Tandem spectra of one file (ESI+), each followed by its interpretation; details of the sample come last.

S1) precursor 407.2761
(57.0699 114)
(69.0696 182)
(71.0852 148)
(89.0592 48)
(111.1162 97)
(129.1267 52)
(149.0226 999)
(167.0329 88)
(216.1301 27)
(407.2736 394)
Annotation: Likely formula C24H38O5 ([M+H]+, ion C24H39O5+). Likely class: Benzene and substituted derivatives. Confidence 0.97. tR 644 s.
Assigned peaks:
57.0699 C4H9+
69.0696 C5H9+
71.0852 C5H11+
111.1162 C8H15+
129.1267 C8H17O+
149.0226 C8H5O3+
167.0329 C8H7O4+
407.2736 C24H39O5+ precursor

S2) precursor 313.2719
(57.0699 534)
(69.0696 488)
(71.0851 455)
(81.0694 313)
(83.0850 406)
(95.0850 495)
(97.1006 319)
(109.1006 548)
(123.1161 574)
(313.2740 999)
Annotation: Unassigned. tR 649 s.

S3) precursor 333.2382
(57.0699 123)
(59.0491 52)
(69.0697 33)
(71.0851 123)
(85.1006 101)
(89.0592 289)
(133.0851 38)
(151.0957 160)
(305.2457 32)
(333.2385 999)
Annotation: The ion is C19H34NaO3+. Another ion of the same compound would help confirm this. Confidence 0.98. tR 657 s.
Assigned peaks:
57.0699 C4H9+
59.0491 C3H7O+
69.0697 C5H9+
71.0851 C5H11+
85.1006 C6H13+
333.2385 C19H34NaO3+ precursor

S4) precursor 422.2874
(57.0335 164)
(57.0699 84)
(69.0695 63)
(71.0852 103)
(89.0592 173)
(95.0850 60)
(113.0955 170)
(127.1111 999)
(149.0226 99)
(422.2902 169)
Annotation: Tentative composition C24H40NO5+. Confidence 0.53. tR 660 s.
Assigned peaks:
57.0335 C3H5O+
57.0699 C4H9+
69.0695 C5H9+
71.0852 C5H11+
95.0850 C7H11+
113.0955 C7H13O+
127.1111 C8H15O+
149.0226 C8H5O3+
422.2902 C24H40NO5+ precursor

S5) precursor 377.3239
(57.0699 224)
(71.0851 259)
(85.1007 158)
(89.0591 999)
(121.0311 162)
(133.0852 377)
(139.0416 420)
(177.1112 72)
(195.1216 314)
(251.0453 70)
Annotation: Likely formula C21H44O5 ([M+H]+, ion C21H45O5+). Likely class: Organooxygen compounds. Confidence 0.98. tR 660 s.
Structure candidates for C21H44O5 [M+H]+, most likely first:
2-[2-[2-(2-tridecoxyethoxy)ethoxy]ethoxy]ethanol, CCCCCCCCCCCCCOCCOCCOCCOCCO 36%
other 64%
Assigned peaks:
57.0699 C4H9+
71.0851 C5H11+
85.1007 C6H13+
195.1216 C8H19O5+

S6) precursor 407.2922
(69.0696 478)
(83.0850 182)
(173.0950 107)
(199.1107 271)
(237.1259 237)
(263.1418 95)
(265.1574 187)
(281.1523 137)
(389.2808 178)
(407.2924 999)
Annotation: The ion is C28H39O2+. Confidence 0.97. tR 662 s.
Assigned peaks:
69.0696 C5H9+
83.0850 C6H11+
173.0950 C12H13O+
199.1107 C14H15O+
237.1259 C17H17O+
263.1418 C19H19O+
265.1574 C19H21O+
281.1523 C19H21O2+
389.2808 C28H37O+
407.2924 C28H39O2+ precursor

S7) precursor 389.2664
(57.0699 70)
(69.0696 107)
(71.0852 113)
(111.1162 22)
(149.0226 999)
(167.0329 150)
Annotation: The ion is C24H37O4+. Likely class: Benzene and substituted derivatives. Confidence 1.00. tR 666 s.
Assigned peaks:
57.0699 C4H9+
69.0696 C5H9+
71.0852 C5H11+
149.0226 C8H5O3+
167.0329 C8H7O4+

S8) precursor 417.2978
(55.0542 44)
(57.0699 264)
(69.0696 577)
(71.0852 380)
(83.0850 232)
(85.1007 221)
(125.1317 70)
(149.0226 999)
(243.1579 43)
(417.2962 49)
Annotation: Tentative composition C26H41O4+. Confidence 0.57. tR 668 s.
Assigned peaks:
55.0542 C4H7+
57.0699 C4H9+
69.0696 C5H9+
71.0852 C5H11+
83.0850 C6H11+
85.1007 C6H13+
125.1317 C9H17+
149.0226 C8H5O3+
243.1579 C13H23O4+
417.2962 C26H41O4+ precursor

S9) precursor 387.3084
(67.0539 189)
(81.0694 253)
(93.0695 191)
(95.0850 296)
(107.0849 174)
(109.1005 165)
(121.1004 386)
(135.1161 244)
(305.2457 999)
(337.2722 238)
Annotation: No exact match. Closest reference: 13,14-dihydro Prostaglandin F1-alpha, CCCCCC(O)CCC1C(O)CC(O)C1CCCCCCC(=O)O ([M+H]+ 359.2792), shifted by +28.0313 (+C2H4). 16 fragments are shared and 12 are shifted. Formula C22H42O5, [M+H]+. Treat the relationship as a lead only. tR 668 s.
Assigned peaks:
67.0539 C5H7+
81.0694 C6H9+
93.0695 C7H9+
95.0850 C7H11+
107.0849 C8H11+
109.1005 C8H13+
121.1004 C9H13+
135.1161 C10H15+
305.2457 C20H33O2+

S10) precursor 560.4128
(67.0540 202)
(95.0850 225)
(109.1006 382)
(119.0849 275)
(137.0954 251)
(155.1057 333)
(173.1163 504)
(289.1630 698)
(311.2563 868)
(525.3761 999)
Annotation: Likely formula C30H54O8 ([M+NH4]+, ion C30H58NO8+). Confidence 0.99. tR 675 s.
Assigned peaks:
67.0540 C5H7+
95.0850 C7H11+
109.1006 C8H13+
119.0849 C9H11+
137.0954 C9H13O+
155.1057 C9H15O2+
173.1163 C9H17O3+
289.1630 C14H25O6+
311.2563 C19H35O3+
525.3761 C30H53O7+

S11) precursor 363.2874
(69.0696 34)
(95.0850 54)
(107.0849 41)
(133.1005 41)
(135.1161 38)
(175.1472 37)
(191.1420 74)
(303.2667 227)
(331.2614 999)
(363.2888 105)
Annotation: The ion is C23H39O3+. Confidence 1.00. tR 675 s.
Assigned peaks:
95.0850 C7H11+
107.0849 C8H11+
133.1005 C10H13+
191.1420 C13H19O+
303.2667 C21H35O+
331.2614 C22H35O2+
363.2888 C23H39O3+ precursor

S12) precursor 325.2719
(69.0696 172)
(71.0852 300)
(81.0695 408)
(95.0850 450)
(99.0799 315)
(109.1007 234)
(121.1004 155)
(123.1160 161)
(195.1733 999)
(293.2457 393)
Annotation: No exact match. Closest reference: FA 18:1;O methyl ester ([M+H-H2O]+ 295.2632), shifted by +30.0106 (+CH2O). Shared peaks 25, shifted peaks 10. Ion formula C20H37O3+. The scaffold is a hypothesis. tR 675 s.
Assigned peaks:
69.0696 C5H9+
71.0852 C5H11+
81.0695 C6H9+
95.0850 C7H11+
99.0799 C6H11O+
109.1007 C8H13+
121.1004 C9H13+
123.1160 C9H15+
195.1733 C13H23O+
293.2457 C19H33O2+

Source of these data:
Source given for the study: environmental samples
Study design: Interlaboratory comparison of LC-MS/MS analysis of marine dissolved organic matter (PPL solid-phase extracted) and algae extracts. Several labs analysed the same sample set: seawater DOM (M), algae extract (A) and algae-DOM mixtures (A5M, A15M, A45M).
Sample metadata: material: algae extract 45% in marine DOM; extract: PPL solid-phase extraction; method: laboratory 30
Dataset: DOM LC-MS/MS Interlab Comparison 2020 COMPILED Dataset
